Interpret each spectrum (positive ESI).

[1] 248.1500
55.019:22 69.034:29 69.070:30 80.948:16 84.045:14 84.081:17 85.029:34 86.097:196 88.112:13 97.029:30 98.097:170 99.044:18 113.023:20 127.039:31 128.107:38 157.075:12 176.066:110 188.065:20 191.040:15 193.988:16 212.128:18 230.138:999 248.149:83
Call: C11H22NO5+; most likely C11H21NO5 as [M+H]+. No structure assigned. (p = 0.98). RT 0.5 min.
Assigned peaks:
  86.097 C5H12N+
  98.097 C6H12N+
  230.138 C11H20NO4+
  248.149 precursor
Chance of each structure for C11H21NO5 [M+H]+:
  OCC1OC(O)(CN2CCCCC2)C(O)C1O 12%
  2-(hydroxymethyl)-6-piperidin-1-yloxane-3,4,5-triol, OCC1OC(N2CCCCC2)C(O)C(O)C1O 5%
  none of these 83%

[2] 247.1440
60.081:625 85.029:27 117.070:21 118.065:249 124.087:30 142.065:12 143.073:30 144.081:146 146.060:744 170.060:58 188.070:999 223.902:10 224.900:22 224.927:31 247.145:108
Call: Neutral formula C14H18N2O2 ([M+H]+); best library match Hypaphorine, SMILES C[N+](C)(C)C(Cc1c[nH]c2ccccc12)C(=O)[O-]. Stereochemistry is not determined. (Organic acids and derivatives / Carboxylic acids and derivatives). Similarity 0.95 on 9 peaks. RT 1.9 min.
Assigned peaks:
  60.081 C3H10N+ protonated trimethylamine
  117.070 C9H9+
  118.065 C8H8N+
  142.065 C10H8N+
  144.081 C10H10N+
  146.060 C9H8NO+
  170.060 C11H8NO+
  188.070 C11H10NO2+
  247.145 precursor

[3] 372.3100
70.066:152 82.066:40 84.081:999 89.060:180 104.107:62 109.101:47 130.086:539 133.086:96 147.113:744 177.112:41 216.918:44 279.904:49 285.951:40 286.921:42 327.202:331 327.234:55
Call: The ion is C21H42NO4+. Likely class: Carboxylic acids and derivatives. (p = 0.93). RT 2.8 min.
Assigned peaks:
  70.066 C4H8N+
  84.081 C5H10N+
  104.107 C5H14NO+
  109.101 C8H13+
  130.086 C6H12NO2+

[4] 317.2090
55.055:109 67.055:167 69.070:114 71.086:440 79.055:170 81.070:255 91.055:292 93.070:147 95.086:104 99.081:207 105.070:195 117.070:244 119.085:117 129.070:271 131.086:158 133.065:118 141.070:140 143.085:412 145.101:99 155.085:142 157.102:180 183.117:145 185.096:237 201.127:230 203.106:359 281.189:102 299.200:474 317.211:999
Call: The ion is C20H29O3+. (p = 1.00). RT 4.8 min.
Assigned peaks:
  55.055 C4H7+
  67.055 C5H7+
  69.070 C5H9+
  71.086 C5H11+
  79.055 C6H7+
  81.070 C6H9+
  91.055 C7H7+
  93.070 C7H9+
  95.086 C7H11+
  99.081 C6H11O+
  105.070 C8H9+
  117.070 C9H9+
  119.085 C9H11+
  129.070 C10H9+
  131.086 C10H11+
  133.065 C9H9O+
  141.070 C11H9+
  143.085 C11H11+
  145.101 C11H13+
  155.085 C12H11+
  157.102 C12H13+
  183.117 C14H15+
  185.096 C13H13O+
  201.127 C14H17O+
  203.106 C13H15O2+
  281.189 C20H25O+
  299.200 C20H27O2+
  317.211 precursor

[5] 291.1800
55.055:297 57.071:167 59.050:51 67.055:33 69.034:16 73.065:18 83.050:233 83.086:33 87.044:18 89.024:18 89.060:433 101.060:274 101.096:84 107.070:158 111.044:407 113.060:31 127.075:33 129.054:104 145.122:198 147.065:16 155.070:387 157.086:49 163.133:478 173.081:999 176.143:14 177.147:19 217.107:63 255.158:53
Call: C14H27O6+; most likely C14H26O6 as [M+H]+. No structure assigned. (p = 1.00). RT 5.0 min.
Assigned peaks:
  55.055 C4H7+
  57.071 C4H9+
  59.050 C3H7O+
  83.050 C5H7O+
  89.060 C4H9O2+
  101.060 C5H9O2+
  101.096 C6H13O+
  107.070 C4H11O3+
  111.044 C6H7O2+
  129.054 C6H9O3+
  145.122 C8H17O2+
  155.070 C8H11O3+
  157.086 C8H13O3+
  163.133 C8H19O3+
  173.081 C8H13O4+
  217.107 C10H17O5+
  255.158 C14H23O4+
Chance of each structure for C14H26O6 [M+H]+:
  6-[2-(2-butoxyethoxy)ethoxy]-6-oxohexanoic acid, CCCCOCCOCCOC(=O)CCCCC(=O)O 46%
  none of these 54%

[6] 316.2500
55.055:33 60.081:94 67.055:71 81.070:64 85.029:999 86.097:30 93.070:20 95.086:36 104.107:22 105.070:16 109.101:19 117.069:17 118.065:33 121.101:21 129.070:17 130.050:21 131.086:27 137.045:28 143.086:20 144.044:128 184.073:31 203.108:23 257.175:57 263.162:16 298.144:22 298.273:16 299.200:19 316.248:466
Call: Level 3: C17H33NO4 | [M+H]+ | CAR 10:0 or isomer. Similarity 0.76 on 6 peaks. RT 5.1 min.
Assigned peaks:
  60.081 C3H10N+
  81.070 C6H9+
  85.029 C4H5O2+
  95.086 C7H11+
  257.175 C14H25O4+
  316.248 precursor

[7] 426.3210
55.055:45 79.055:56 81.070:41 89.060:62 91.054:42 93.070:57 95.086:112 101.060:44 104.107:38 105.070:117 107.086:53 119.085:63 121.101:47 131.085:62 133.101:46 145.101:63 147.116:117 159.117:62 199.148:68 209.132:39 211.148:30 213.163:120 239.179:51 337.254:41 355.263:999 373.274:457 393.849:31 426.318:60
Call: [M+NH4]+ of cholic acid (C24H40O5); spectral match. OC1CC2CC(O)CCC2(C)C2CC(O)C3(C)C(C(C)CCC(=O)O)CCC3C12. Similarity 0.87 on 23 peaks. RT 5.1 min.
Assigned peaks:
  55.055 C4H7+
  79.055 C6H7+
  81.070 C6H9+
  91.054 C7H7+
  93.070 C7H9+
  95.086 C7H11+
  101.060 C5H9O2+
  105.070 C8H9+
  107.086 C8H11+
  119.085 C9H11+
  121.101 C9H13+
  131.085 C10H11+
  133.101 C10H13+
  145.101 C11H13+
  147.116 C11H15+
  159.117 C12H15+
  199.148 C15H19+
  209.132 C16H17+
  211.148 C16H19+
  213.163 C16H21+
  337.254 C24H33O+
  355.263 C24H35O2+
  373.274 C24H37O3+
  426.318 precursor

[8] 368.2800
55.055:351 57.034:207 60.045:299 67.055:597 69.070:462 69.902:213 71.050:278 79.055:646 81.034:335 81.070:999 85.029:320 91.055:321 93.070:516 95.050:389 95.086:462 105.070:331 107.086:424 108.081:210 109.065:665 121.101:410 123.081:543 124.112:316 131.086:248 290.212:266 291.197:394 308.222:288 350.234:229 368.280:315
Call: The ion is C21H38NO4+. (p = 0.99). RT 5.4 min.
Assigned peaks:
  55.055 C4H7+
  57.034 C3H5O+
  60.045 C2H6NO+
  67.055 C5H7+
  69.070 C5H9+
  71.050 C4H7O+
  79.055 C6H7+
  81.034 C5H5O+
  81.070 C6H9+
  85.029 C4H5O2+
  91.055 C7H7+
  93.070 C7H9+
  95.050 C6H7O+
  95.086 C7H11+
  105.070 C8H9+
  107.086 C8H11+
  108.081 C7H10N+
  109.065 C7H9O+
  121.101 C9H13+
  123.081 C8H11O+
  124.112 C8H14N+
  131.086 C10H11+
  290.212 C18H28NO2+
  291.197 C18H27O3+
  308.222 C18H30NO3+
  368.280 precursor

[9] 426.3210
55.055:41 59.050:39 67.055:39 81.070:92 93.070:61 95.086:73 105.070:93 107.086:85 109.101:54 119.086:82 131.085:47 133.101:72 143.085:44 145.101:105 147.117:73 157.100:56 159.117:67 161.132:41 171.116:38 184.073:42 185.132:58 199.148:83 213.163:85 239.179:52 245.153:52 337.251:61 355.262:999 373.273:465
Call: [M+NH4]+, C24H40O5, CC(CCC(=O)O)C1CCC2C3C(O)CC4CC(O)CCC4(C)C3CC(O)C12C, cholic acid [level 2]. (Lipids and lipid-like molecules > Steroids and steroid derivatives). RT 5.6 min.
Assigned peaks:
  55.055 C4H7+
  67.055 C5H7+
  81.070 C6H9+
  93.070 C7H9+
  95.086 C7H11+
  105.070 C8H9+
  107.086 C8H11+
  109.101 C8H13+
  119.086 C9H11+
  131.085 C10H11+
  133.101 C10H13+
  143.085 C11H11+
  145.101 C11H13+
  147.117 C11H15+
  157.100 C12H13+
  159.117 C12H15+
  161.132 C12H17+
  171.116 C13H15+
  185.132 C14H17+
  199.148 C15H19+
  213.163 C16H21+
  337.251 C24H33O+
  355.262 C24H35O2+
  373.273 C24H37O3+

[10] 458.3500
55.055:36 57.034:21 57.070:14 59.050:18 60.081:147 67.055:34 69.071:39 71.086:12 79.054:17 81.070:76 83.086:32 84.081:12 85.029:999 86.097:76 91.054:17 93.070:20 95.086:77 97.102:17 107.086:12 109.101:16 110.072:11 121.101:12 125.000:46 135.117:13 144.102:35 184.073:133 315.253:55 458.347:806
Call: Lipid: CAR 18:1;O2 (C25H47NO6, [M+H]+). RT 5.8 min.
Assigned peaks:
  60.081 C3H10N+
  81.070 C6H9+
  85.029 C4H5O2+
  86.097 C5H12N+
  95.086 C7H11+
  315.253 C18H35O4+
  458.347 precursor

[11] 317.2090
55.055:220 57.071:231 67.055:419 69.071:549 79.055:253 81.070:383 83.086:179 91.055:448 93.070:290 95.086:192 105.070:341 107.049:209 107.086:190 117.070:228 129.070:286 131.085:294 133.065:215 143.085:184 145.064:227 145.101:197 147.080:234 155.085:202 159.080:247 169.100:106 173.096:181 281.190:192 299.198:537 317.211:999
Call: The ion is C20H29O3+. (p = 1.00). RT 5.8 min.
Assigned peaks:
  55.055 C4H7+
  57.071 C4H9+
  67.055 C5H7+
  69.071 C5H9+
  79.055 C6H7+
  81.070 C6H9+
  83.086 C6H11+
  91.055 C7H7+
  93.070 C7H9+
  95.086 C7H11+
  105.070 C8H9+
  107.049 C7H7O+
  107.086 C8H11+
  117.070 C9H9+
  129.070 C10H9+
  131.085 C10H11+
  133.065 C9H9O+
  143.085 C11H11+
  145.064 C10H9O+
  145.101 C11H13+
  147.080 C10H11O+
  155.085 C12H11+
  159.080 C11H11O+
  173.096 C12H13O+
  281.190 C20H25O+
  317.211 precursor
Chance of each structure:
  15-deoxy-PGJ2, CCCCCC=CC=C1C(=O)C=CC1CC=CCCCC(=O)O as [M+H]+ 15%
  delta-12-PGJ2 (LMFA03010020), CCCCCC(O)CC=C1C(=O)C=CC1CC=CCCCC(=O)O as [M+H-H2O]+ 9%
  none of these 76%

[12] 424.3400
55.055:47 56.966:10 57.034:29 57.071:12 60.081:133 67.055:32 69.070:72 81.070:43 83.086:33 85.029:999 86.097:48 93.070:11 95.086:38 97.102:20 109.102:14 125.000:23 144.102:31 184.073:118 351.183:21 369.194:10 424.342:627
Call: The ion is C25H46NO4+. Likely class: Fatty Acyls. (p = 0.99). RT 6.5 min.
Assigned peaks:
  55.055 C4H7+
  60.081 C3H10N+
  69.070 C5H9+
  81.070 C6H9+
  85.029 C4H5O2+
  86.097 C5H12N+
  424.342 precursor

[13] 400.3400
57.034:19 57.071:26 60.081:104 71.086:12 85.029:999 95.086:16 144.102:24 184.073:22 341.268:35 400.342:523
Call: The ion is C23H46NO4+. Likely class: Fatty Acyls. (p = 1.00). RT 6.6 min.
Assigned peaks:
  60.081 C3H10N+
  85.029 C4H5O2+
  400.342 precursor

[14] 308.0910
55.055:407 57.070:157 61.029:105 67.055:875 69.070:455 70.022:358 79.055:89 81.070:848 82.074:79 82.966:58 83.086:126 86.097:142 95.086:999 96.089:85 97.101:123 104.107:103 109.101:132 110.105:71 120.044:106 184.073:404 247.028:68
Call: Level 4: C18H14NO4+. RT 7.4 min.
Assigned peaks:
  55.055 C4H7+
  61.029 C2H5O2+
  67.055 C5H7+
  79.055 C6H7+
  120.044 C7H6NO+

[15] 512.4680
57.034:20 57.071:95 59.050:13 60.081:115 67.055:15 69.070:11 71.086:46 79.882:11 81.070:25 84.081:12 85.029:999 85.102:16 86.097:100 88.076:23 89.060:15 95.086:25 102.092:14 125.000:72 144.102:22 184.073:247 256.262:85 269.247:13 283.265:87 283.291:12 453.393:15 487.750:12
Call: Fragments are those of a acylcarnitine. Mass fits CAR 24:0, C31H61NO4, as [M+H]+. RT 8.4 min.
Assigned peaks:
  57.071 C4H9+
  60.081 C3H10N+
  71.086 C5H11+
  85.029 C4H5O2+
  86.097 C5H12N+
  283.265 C18H35O2+

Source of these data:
Species: Papio
Mass spectrometer: Q Exactive
Preparation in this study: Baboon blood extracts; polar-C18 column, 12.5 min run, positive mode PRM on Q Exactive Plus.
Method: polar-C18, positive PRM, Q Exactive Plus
Material: blood
Study: Massive UTEP BB Pos PRM 04192019
